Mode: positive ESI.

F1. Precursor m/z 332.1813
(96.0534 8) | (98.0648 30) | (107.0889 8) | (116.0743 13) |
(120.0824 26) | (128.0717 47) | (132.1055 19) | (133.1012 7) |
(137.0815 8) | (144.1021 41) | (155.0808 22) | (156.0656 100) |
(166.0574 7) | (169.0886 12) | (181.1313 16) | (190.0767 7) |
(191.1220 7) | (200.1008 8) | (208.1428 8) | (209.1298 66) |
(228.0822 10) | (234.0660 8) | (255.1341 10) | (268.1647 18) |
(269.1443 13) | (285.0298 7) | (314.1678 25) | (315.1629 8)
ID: Likely formula C14H25N3O6 ([M+H]+, ion C14H26N3O6+). Confidence 0.91. Retention 137 s.
Peaks: m/z 120.0824 C8H10N+; m/z 128.0717 C6H10NO2+; m/z 133.1012 C10H13+; m/z 137.0815 C5H13O4+; m/z 144.1021 C7H14NO2+; m/z 156.0656 C7H10NO3+; m/z 169.0886 C12H11N+•; m/z 209.1298 C11H17N2O2+; m/z 255.1341 C12H19N2O4+

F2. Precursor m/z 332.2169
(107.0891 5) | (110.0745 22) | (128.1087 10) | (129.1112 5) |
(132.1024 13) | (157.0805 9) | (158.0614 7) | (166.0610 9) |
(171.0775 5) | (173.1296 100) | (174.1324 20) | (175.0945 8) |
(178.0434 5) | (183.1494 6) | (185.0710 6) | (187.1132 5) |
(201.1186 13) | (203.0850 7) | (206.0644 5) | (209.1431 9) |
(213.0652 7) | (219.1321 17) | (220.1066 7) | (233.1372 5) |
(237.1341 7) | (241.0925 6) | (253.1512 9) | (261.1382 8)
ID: The ion is C15H30N3O5+. Confidence 0.92. Retention 177 s.
Peaks: m/z 128.1087 C7H14NO+; m/z 132.1024 C6H14NO2+; m/z 158.0614 C10H8NO+; m/z 166.0610 C7H8N3O2+; m/z 171.0775 C7H11N2O3+; m/z 173.1296 C8H17N2O2+; m/z 183.1494 C10H19N2O+; m/z 187.1132 C13H15O+
Chance of each structure for C15H29N3O5 [M+H]+: Ser-Leu-Leu, CC(C)CC(NC(=O)C(CC(C)C)NC(=O)C(N)CO)C(=O)O: 0.15; Thr-Val-Leu, CC(C)CC(NC(=O)C(NC(=O)C(N)C(C)O)C(C)C)C(=O)O: 0.14; Ser-Ile-Ile, CCC(C)C(NC(=O)C(NC(=O)C(N)CO)C(C)CC)C(=O)O: 0.11; Ser-Ile-Leu, CCC(C)C(NC(=O)C(N)CO)C(=O)NC(CC(C)C)C(=O)O: 0.08; Ser-Leu-Ile, CCC(C)C(NC(=O)C(CC(C)C)NC(=O)C(N)CO)C(=O)O: 0.06; none of these: 0.46

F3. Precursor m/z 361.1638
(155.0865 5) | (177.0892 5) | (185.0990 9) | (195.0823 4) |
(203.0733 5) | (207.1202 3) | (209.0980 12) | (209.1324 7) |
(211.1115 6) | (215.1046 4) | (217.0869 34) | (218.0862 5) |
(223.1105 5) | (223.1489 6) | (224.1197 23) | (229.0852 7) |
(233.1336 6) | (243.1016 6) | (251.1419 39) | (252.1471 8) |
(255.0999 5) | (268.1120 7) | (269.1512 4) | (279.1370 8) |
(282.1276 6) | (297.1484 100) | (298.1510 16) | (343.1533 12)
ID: Likely formula C20H24O6 ([M+H]+, ion C20H25O6+). Confidence 0.96. Retention 213 s.
Peaks: m/z 155.0865 C12H11+; m/z 209.0980 C15H13O+; m/z 209.1324 C16H17+; m/z 211.1115 C15H15O+; m/z 217.0869 C13H13O3+; m/z 223.1489 C17H19+; m/z 224.1197 C16H16O+•; m/z 233.1336 C18H17+; m/z 243.1016 C15H15O3+; m/z 297.1484 C19H21O3+

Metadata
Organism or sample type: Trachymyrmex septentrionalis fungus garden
Instrument: maXis
Time: day 4
Material: fungus garden
Treatment: PBS control
Extract: dichloromethane:methanol 2:1
Project: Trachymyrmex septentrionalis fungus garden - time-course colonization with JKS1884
